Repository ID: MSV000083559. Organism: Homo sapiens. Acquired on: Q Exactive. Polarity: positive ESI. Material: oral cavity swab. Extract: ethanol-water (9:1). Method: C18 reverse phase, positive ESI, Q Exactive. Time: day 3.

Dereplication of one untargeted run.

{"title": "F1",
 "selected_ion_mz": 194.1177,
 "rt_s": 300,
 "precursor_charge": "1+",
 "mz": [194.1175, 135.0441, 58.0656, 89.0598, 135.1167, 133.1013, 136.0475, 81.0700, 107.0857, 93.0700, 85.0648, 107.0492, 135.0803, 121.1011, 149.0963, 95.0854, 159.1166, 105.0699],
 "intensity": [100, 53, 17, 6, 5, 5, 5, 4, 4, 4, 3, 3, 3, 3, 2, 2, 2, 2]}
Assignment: Ion formula C11H16NO2+; adduct and structure open. (p = 1.00).
Peaks: 194.1175 precursor; 135.1167 C10H15+; 135.0441 C8H7O2+; 107.0857 C8H11+; 107.0492 C7H7O+; 95.0854 C7H11+; 93.0700 C7H9+; 85.0648 C5H9O+; 81.0700 C6H9+; 58.0656 C3H8N+
Ranked candidates for C11H16NO2 [M]+: (4-carboxyphenyl)methyl-trimethylazanium, C[N+](C)(C)Cc1ccc(C(=O)O)cc1 (0.15); none of these (0.85)

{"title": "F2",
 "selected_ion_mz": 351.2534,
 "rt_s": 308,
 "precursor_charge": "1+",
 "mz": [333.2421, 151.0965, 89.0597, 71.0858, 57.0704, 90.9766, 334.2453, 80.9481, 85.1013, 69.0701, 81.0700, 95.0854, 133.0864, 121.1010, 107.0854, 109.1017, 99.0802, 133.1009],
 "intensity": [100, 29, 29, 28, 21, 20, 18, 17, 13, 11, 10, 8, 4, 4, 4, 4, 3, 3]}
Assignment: Ion formula C21H35O4+; adduct and structure open. (p = 1.00).
Peaks: 333.2421 C21H33O3+; 151.0965 C6H15O4+; 95.0854 C7H11+; 85.1013 C6H13+; 81.0700 C6H9+; 71.0858 C5H11+; 69.0701 C5H9+; 57.0704 C4H9+

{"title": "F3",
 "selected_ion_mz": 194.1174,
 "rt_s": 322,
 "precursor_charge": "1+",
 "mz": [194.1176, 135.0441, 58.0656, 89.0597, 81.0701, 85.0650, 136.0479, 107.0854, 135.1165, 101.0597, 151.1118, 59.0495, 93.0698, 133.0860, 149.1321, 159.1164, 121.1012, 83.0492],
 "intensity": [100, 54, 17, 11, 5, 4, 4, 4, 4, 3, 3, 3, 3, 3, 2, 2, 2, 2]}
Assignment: Ion formula C11H16NO2+; adduct and structure open. (p = 1.00).
Peaks: 194.1176 precursor; 151.1118 C10H15O+; 135.1165 C10H15+; 135.0441 C8H7O2+; 107.0854 C8H11+; 101.0597 C5H9O2+; 93.0698 C7H9+; 85.0650 C5H9O+; 81.0701 C6H9+; 59.0495 C3H7O+; 58.0656 C3H8N+
Ranked candidates for C11H16NO2 [M]+: (4-carboxyphenyl)methyl-trimethylazanium, C[N+](C)(C)Cc1ccc(C(=O)O)cc1 (0.15); none of these (0.85)

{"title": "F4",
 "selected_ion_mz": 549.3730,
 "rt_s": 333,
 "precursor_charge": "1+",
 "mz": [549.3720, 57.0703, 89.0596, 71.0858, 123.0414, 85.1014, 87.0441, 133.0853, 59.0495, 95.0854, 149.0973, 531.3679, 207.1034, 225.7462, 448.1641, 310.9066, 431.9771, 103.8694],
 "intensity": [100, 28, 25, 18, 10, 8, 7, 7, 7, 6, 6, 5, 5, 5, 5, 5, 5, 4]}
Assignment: Ion C30H54NaO7+, likely [M+Na]+ of C30H54O7; structure open. Another ion of the same compound would help confirm this. (p = 0.91).
Peaks: 549.3720 precursor; 531.3679 C30H52NaO6+; 207.1034 C12H15O3+; 123.0414 C5H8NaO2+; 95.0854 C7H11+; 87.0441 C4H7O2+; 85.1014 C6H13+; 71.0858 C5H11+; 59.0495 C3H7O+; 57.0703 C4H9+

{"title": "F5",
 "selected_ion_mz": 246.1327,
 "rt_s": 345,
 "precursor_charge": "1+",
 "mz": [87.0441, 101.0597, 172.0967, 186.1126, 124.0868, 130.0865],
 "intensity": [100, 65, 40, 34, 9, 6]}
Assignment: Ion C11H20NO5+, likely [M+H]+ of C11H19NO5; structure open. (p = 0.92).
Peaks: 186.1126 C9H16NO3+; 172.0967 C8H14NO3+; 130.0865 C6H12NO2+; 101.0597 C5H9O2+; 87.0441 C4H7O2+
Ranked candidates for C11H19NO5 [M+H]+: CCC(=O)OCCN(CCOC(C)=O)C(C)=O (in silico) (0.14); CCC(=O)N(CCOC(C)=O)CCOC(C)=O (in silico) (0.05); none of these (0.81)

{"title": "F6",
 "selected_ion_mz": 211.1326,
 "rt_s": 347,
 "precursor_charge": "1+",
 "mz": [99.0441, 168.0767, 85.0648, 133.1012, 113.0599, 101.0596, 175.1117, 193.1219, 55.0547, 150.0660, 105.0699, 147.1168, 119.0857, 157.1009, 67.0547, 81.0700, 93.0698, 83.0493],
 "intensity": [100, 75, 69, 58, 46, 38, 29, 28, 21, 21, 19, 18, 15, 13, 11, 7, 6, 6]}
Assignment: Ion formula C12H19O3+; adduct and structure open. (p = 1.00).
Peaks: 193.1219 C12H17O2+; 175.1117 C12H15O+; 157.1009 C12H13+; 147.1168 C11H15+; 119.0857 C9H11+; 113.0599 C6H9O2+; 105.0699 C8H9+; 101.0596 C5H9O2+; 99.0441 C5H7O2+; 93.0698 C7H9+; 85.0648 C5H9O+; 83.0493 C5H7O+; 81.0700 C6H9+; 67.0547 C5H7+; 55.0547 C4H7+

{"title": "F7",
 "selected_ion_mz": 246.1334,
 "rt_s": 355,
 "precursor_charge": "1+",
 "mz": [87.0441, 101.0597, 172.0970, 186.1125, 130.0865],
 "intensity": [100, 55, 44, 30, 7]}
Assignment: Ion C11H20NO5+, likely [M+H]+ of C11H19NO5; structure open. (p = 0.91).
Peaks: 186.1125 C9H16NO3+; 172.0970 C8H14NO3+; 130.0865 C6H12NO2+; 101.0597 C5H9O2+; 87.0441 C4H7O2+
Ranked candidates for C11H19NO5 [M+H]+: CCC(=O)OCCN(CCOC(C)=O)C(C)=O (in silico) (0.14); CCC(=O)N(CCOC(C)=O)CCOC(C)=O (in silico) (0.05); none of these (0.81)

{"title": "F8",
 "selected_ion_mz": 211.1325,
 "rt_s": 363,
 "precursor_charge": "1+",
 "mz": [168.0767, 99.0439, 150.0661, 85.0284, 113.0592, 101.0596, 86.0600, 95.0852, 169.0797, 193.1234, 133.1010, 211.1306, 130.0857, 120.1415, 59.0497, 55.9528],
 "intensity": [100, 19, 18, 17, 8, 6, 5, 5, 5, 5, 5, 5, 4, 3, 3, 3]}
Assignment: Ion formula C12H19O3+; adduct and structure open. (p = 0.93).
Peaks: 211.1306 precursor; 193.1234 C12H17O2+; 113.0592 C6H9O2+; 101.0596 C5H9O2+; 99.0439 C5H7O2+; 95.0852 C7H11+; 85.0284 C4H5O2+

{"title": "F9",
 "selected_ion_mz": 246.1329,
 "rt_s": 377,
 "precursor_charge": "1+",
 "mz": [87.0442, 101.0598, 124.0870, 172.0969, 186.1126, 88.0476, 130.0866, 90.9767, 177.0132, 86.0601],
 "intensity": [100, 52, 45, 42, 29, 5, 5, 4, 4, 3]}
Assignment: Ion C11H20NO5+, likely [M+H]+ of C11H19NO5; structure open. (p = 0.92).
Peaks: 186.1126 C9H16NO3+; 172.0969 C8H14NO3+; 130.0866 C6H12NO2+; 101.0598 C5H9O2+; 87.0442 C4H7O2+
Ranked candidates for C11H19NO5 [M+H]+: CCC(=O)OCCN(CCOC(C)=O)C(C)=O (in silico) (0.14); CCC(=O)N(CCOC(C)=O)CCOC(C)=O (in silico) (0.05); none of these (0.81)

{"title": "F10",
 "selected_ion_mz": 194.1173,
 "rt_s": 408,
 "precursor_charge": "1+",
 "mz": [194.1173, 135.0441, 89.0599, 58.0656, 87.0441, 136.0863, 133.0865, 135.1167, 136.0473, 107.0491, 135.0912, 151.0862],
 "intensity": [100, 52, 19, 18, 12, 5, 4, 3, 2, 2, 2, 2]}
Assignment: Ion formula C11H16NO2+; adduct and structure open. (p = 1.00).
Peaks: 194.1173 precursor; 135.1167 C10H15+; 135.0441 C8H7O2+; 107.0491 C7H7O+; 87.0441 C4H7O2+; 58.0656 C3H8N+
Ranked candidates for C11H16NO2 [M]+: (4-carboxyphenyl)methyl-trimethylazanium, C[N+](C)(C)Cc1ccc(C(=O)O)cc1 (0.35); none of these (0.65)

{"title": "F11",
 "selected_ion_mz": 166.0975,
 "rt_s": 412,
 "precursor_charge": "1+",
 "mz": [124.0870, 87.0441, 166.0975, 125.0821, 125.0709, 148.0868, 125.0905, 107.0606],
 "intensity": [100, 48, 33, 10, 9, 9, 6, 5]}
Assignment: Ion C8H12N3O+, likely [M+H]+ of C8H11N3O; structure open. (p = 0.97).
Peaks: 166.0975 precursor; 148.0868 C8H10N3+; 125.0709 C6H9N2O+; 124.0870 C6H10N3+; 107.0606 C6H7N2+
Ranked candidates for C8H11N3O [M+H]+: N-(2,5-dimethylpyrimidin-4-yl)acetamide, CC(=O)Nc1nc(C)ncc1C (in silico) (0.07); N-(4,6-dimethylpyrimidin-2-yl)acetamide, CC(=O)Nc1nc(C)cc(C)n1 (0.05); none of these (0.88)

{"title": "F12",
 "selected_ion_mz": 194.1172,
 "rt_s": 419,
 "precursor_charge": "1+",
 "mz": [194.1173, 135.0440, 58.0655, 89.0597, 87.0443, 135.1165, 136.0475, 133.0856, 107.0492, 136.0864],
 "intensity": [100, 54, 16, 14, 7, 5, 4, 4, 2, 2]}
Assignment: Ion formula C11H16NO2+; adduct and structure open. (p = 1.00).
Peaks: 194.1173 precursor; 135.1165 C10H15+; 135.0440 C8H7O2+; 87.0443 C4H7O2+; 58.0655 C3H8N+
Ranked candidates for C11H16NO2 [M]+: (4-carboxyphenyl)methyl-trimethylazanium, C[N+](C)(C)Cc1ccc(C(=O)O)cc1 (0.15); none of these (0.85)

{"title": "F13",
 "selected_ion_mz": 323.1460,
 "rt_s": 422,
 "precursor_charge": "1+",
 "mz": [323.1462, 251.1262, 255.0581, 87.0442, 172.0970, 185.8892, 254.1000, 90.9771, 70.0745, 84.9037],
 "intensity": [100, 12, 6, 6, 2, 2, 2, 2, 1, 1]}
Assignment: Ion C15H24NaO6+, likely [M+Na]+ of C15H24O6; structure open. Another ion of the same compound would help confirm this. (p = 0.91).
Peaks: 323.1462 precursor; 87.0442 C4H7O2+

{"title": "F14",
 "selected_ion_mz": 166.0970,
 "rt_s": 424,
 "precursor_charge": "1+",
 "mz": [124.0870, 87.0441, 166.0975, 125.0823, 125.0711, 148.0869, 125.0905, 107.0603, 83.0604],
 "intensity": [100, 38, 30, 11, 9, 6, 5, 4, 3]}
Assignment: Ion C8H12N3O+, likely [M+H]+ of C8H11N3O; structure open. (p = 0.97).
Peaks: 166.0975 precursor; 148.0869 C8H10N3+; 125.0711 C6H9N2O+; 124.0870 C6H10N3+; 107.0603 C6H7N2+
Ranked candidates for C8H11N3O [M+H]+: N-(2,5-dimethylpyrimidin-4-yl)acetamide, CC(=O)Nc1nc(C)ncc1C (in silico) (0.07); N-(4,6-dimethylpyrimidin-2-yl)acetamide, CC(=O)Nc1nc(C)cc(C)n1 (0.05); none of these (0.88)

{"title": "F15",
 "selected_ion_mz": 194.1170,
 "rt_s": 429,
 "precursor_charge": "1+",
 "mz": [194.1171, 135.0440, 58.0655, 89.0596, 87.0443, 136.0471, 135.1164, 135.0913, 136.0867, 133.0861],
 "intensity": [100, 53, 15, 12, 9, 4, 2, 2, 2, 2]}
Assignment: Ion formula C11H16NO2+; adduct and structure open. (p = 1.00).
Peaks: 194.1171 precursor; 135.1164 C10H15+; 135.0440 C8H7O2+; 87.0443 C4H7O2+; 58.0655 C3H8N+
Ranked candidates for C11H16NO2 [M]+: (4-carboxyphenyl)methyl-trimethylazanium, C[N+](C)(C)Cc1ccc(C(=O)O)cc1 (0.36); none of these (0.64)

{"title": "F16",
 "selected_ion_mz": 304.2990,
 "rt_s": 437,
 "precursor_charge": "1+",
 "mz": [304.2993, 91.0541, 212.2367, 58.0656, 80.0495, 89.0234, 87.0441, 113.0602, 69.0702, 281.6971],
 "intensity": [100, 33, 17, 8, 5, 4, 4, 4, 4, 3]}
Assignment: Benzododecinium, CCCCCCCCCCCC[N+](C)(C)Cc1ccccc1 or a close isomer (C21H38N, [M]+). (p = 0.92).
Peaks: 304.2993 precursor; 212.2367 C14H30N+; 91.0541 C7H7+; 80.0495 C5H6N+; 69.0702 C5H9+; 58.0656 C3H8N+
Ranked candidates for C21H38N [M]+: Benzododecinium, CCCCCCCCCCCC[N+](C)(C)Cc1ccccc1 (0.47); none of these (0.53)

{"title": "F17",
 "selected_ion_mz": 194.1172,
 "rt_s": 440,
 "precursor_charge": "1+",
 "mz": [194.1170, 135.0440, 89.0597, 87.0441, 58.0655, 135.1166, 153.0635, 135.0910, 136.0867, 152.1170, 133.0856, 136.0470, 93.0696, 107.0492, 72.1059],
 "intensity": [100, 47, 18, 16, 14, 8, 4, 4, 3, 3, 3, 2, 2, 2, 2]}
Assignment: Ion formula C11H16NO2+; adduct and structure open. (p = 1.00).
Peaks: 194.1170 precursor; 135.1166 C10H15+; 135.0440 C8H7O2+; 107.0492 C7H7O+; 93.0696 C7H9+; 87.0441 C4H7O2+; 58.0655 C3H8N+
Ranked candidates for C11H16NO2 [M]+: (4-carboxyphenyl)methyl-trimethylazanium, C[N+](C)(C)Cc1ccc(C(=O)O)cc1 (0.15); none of these (0.85)

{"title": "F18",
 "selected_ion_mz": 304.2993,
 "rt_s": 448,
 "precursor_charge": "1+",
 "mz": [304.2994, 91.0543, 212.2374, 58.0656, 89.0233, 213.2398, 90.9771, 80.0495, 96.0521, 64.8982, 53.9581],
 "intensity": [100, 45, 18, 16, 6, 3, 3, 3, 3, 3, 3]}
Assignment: Benzododecinium, CCCCCCCCCCCC[N+](C)(C)Cc1ccccc1 or a close isomer (C21H38N, [M]+). (p = 0.93).
Peaks: 304.2994 precursor; 212.2374 C14H30N+; 91.0543 C7H7+; 80.0495 C5H6N+; 58.0656 C3H8N+
Ranked candidates for C21H38N [M]+: Benzododecinium, CCCCCCCCCCCC[N+](C)(C)Cc1ccccc1 (0.47); none of these (0.53)

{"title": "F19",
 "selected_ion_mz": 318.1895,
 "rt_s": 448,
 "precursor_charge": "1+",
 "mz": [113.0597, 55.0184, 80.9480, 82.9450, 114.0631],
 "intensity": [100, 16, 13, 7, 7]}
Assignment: Ion C15H28NO6+, likely [M+NH4]+ of C15H24O6; structure open. (p = 0.98).
Peaks: 113.0597 C6H9O2+; 55.0184 C3H3O+
Ranked candidates for C15H24O6 [M+NH4]+: 2-[2-(2-prop-2-enoyloxypropoxy)propoxy]propyl prop-2-enoate, C=CC(=O)OCC(C)OCC(C)OCC(C)OC(=O)C=C (0.40); C=CC(=O)OCC(C)OCC(C)OC(C)COC(=O)C=C (0.13); C=CC(=O)OC(C)COCC(C)OCC(C)OC(=O)C=C (0.08); C=CC(=O)OCC(C)OC(C)COCC(C)OC(=O)C=C (0.03); 3-[3-(3-prop-2-enoyloxypropoxy)propoxy]propyl prop-2-enoate, C=CC(=O)OCCCOCCCOCCCOC(=O)C=C (0.03); none of these (0.33)

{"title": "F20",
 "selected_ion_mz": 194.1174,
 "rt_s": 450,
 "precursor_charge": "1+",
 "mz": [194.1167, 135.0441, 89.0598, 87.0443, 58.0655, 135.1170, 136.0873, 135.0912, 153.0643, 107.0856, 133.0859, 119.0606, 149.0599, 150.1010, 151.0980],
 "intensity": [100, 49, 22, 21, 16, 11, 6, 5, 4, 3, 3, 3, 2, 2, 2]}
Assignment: Ion formula C11H16NO2+; adduct and structure open. (p = 1.00).
Peaks: 194.1167 precursor; 149.0599 C9H9O2+; 135.1170 C10H15+; 135.0441 C8H7O2+; 107.0856 C8H11+; 87.0443 C4H7O2+; 58.0655 C3H8N+
Ranked candidates for C11H16NO2 [M]+: (4-carboxyphenyl)methyl-trimethylazanium, C[N+](C)(C)Cc1ccc(C(=O)O)cc1 (0.34); none of these (0.66)

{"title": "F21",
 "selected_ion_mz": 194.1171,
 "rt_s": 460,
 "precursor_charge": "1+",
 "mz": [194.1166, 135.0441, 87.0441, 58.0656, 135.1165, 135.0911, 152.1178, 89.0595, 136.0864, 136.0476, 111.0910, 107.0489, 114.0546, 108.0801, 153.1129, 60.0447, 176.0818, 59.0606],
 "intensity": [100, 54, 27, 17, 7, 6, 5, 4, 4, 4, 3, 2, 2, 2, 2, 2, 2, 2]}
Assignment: Ion C11H16NO2+, likely [M+H]+ of C11H15NO2; structure open. (p = 0.92).
Peaks: 194.1166 precursor; 135.1165 C10H15+; 135.0441 C8H7O2+; 87.0441 C4H7O2+; 58.0656 C3H8N+

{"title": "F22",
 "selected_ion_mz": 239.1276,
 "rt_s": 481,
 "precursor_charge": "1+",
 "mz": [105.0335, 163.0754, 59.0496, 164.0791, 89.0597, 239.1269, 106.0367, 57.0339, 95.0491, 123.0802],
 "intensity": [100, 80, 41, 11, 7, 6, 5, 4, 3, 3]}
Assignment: Ion C13H19O4+, likely [M+H]+ of C13H18O4; structure open. Likely class: Benzene and substituted derivatives. (p = 0.98).
Peaks: 239.1269 precursor; 163.0754 C10H11O2+; 105.0335 C7H5O+; 89.0597 C4H9O2+; 59.0496 C3H7O+; 57.0339 C3H5O+
Ranked candidates for C13H18O4 [M+H]+: 1-(2-hydroxypropoxy)propan-2-yl benzoate, CC(O)COCC(C)OC(=O)c1ccccc1 (0.10); none of these (0.90)

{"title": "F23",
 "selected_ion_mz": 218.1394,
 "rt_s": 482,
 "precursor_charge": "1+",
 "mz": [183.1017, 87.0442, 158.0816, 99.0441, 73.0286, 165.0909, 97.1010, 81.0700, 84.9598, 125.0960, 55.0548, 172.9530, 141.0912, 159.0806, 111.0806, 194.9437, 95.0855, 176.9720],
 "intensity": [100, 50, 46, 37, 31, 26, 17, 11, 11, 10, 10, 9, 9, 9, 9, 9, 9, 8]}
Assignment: Ion formula C10H20NO4+; adduct and structure open. (p = 0.99).
Peaks: 183.1017 C10H15O3+; 165.0909 C10H13O2+; 158.0816 C7H12NO3+; 141.0912 C8H13O2+; 111.0806 C7H11O+; 99.0441 C5H7O2+; 97.1010 C7H13+; 95.0855 C7H11+; 87.0442 C4H7O2+; 81.0700 C6H9+; 73.0286 C3H5O2+; 55.0548 C4H7+

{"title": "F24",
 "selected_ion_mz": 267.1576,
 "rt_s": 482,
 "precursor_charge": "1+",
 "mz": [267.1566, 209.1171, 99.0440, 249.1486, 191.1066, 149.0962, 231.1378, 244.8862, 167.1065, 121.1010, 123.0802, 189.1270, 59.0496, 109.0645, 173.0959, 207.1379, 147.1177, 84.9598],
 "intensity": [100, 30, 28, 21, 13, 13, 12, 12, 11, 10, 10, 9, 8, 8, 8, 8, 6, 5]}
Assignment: Ion formula C15H23O4+; adduct and structure open. (p = 1.00).
Peaks: 267.1566 precursor; 249.1486 C15H21O3+; 231.1378 C15H19O2+; 209.1171 C12H17O3+; 207.1379 C13H19O2+; 191.1066 C12H15O2+; 189.1270 C13H17O+; 173.0959 C12H13O+; 167.1065 C10H15O2+; 147.1177 C11H15+; 109.0645 C7H9O+; 99.0440 C5H7O2+; 59.0496 C3H7O+
Ranked candidates: Dihydroartemisinin, CC1CCC2C(C)C(O)OC3OC4(C)CCC1C32OO4 as [M+H-H2O]+ (0.06); CC1=COC2OC3(C)CCC4C(C)CCC1C24OO3 as [M+H]+ (0.06); none of these (0.88)

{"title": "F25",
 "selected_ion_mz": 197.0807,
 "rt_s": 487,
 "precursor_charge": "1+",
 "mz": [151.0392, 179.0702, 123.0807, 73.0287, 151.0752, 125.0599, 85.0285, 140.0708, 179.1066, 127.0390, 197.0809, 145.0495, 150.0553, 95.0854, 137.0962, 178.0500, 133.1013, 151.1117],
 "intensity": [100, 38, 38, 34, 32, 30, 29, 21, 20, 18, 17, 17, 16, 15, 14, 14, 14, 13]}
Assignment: Level 4: C10H12O4 | [M+H]+.
Peaks: 197.0809 precursor; 179.0702 C10H11O3+; 151.0752 C9H11O2+; 151.0392 C8H7O3+; 145.0495 C6H9O4+; 127.0390 C6H7O3+; 125.0599 C7H9O2+; 95.0854 C7H11+; 85.0285 C4H5O2+; 73.0287 C3H5O2+

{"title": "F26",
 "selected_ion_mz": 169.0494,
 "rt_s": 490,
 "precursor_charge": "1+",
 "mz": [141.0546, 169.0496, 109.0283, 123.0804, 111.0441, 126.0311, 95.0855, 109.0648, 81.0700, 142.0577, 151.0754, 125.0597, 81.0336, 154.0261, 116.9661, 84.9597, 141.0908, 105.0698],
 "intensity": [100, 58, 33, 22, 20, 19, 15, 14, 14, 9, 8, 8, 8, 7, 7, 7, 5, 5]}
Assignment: Ion C8H9O4+, likely [M+H]+ of C8H8O4; structure open. (p = 0.95).
Peaks: 169.0496 precursor; 141.0546 C7H9O3+; 125.0597 C7H9O2+; 111.0441 C6H7O2+; 109.0283 C6H5O2+; 81.0700 C6H9+; 81.0336 C5H5O+
Ranked candidates for C8H8O4 [M+H]+: 2,6-Dimethoxyquinone, COC1=CC(=O)C=C(OC)C1=O (0.17); 2,5-Dimethoxy-1,4-benzoquinone, COC1=CC(=O)C(OC)=CC1=O (0.10); 4,5-dimethoxycyclohexa-3,5-diene-1,2-dione, COC1=CC(=O)C(=O)C=C1OC (0.04); 3,5-dimethoxycyclohexa-3,5-diene-1,2-dione, COC1=CC(=O)C(=O)C(OC)=C1 (0.04); 2,3-Dimethoxy-1,4-benzoquinone, COC1=C(OC)C(=O)C=CC1=O (0.03); none of these (0.62)

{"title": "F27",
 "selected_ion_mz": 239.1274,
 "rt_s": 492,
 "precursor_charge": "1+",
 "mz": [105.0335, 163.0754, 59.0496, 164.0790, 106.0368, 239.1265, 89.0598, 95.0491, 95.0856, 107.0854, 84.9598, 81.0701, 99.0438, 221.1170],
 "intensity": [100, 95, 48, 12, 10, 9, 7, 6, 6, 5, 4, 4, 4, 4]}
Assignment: Ion C13H19O4+, likely [M+H]+ of C13H18O4; structure open. (p = 0.98).
Peaks: 239.1265 precursor; 163.0754 C10H11O2+; 107.0854 C8H11+; 105.0335 C7H5O+; 95.0856 C7H11+; 95.0491 C6H7O+; 89.0598 C4H9O2+; 81.0701 C6H9+; 59.0496 C3H7O+
Ranked candidates for C13H18O4 [M+H]+: 1-(2-hydroxypropoxy)propan-2-yl benzoate, CC(O)COCC(C)OC(=O)c1ccccc1 (0.10); none of these (0.90)

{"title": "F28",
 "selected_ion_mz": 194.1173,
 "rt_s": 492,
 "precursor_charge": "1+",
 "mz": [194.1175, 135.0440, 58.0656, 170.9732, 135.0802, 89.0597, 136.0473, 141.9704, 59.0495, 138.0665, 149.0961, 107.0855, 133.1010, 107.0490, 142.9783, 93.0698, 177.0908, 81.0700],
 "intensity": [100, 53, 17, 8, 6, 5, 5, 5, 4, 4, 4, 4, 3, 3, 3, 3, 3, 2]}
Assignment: Ion formula C11H16NO2+; adduct and structure open. (p = 1.00).
Peaks: 194.1175 precursor; 177.0908 C11H13O2+; 135.0440 C8H7O2+; 107.0855 C8H11+; 107.0490 C7H7O+; 93.0698 C7H9+; 81.0700 C6H9+; 59.0495 C3H7O+; 58.0656 C3H8N+

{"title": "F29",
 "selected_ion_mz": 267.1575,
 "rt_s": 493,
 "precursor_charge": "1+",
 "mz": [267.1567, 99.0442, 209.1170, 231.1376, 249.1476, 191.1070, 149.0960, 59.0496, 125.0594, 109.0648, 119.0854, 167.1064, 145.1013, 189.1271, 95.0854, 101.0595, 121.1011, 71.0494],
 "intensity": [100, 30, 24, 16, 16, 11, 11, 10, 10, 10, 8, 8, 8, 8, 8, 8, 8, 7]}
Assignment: Ion formula C15H23O4+; adduct and structure open. (p = 1.00).
Peaks: 267.1567 precursor; 249.1476 C15H21O3+; 231.1376 C15H19O2+; 209.1170 C12H17O3+; 191.1070 C12H15O2+; 189.1271 C13H17O+; 167.1064 C10H15O2+; 145.1013 C11H13+; 125.0594 C7H9O2+; 119.0854 C9H11+; 109.0648 C7H9O+; 101.0595 C5H9O2+; 99.0442 C5H7O2+; 95.0854 C7H11+; 71.0494 C4H7O+; 59.0496 C3H7O+
Ranked candidates: Dihydroartemisinin, CC1CCC2C(C)C(O)OC3OC4(C)CCC1C32OO4 as [M+H-H2O]+ (0.06); CC1=COC2OC3(C)CCC4C(C)CCC1C24OO3 as [M+H]+ (0.06); none of these (0.88)
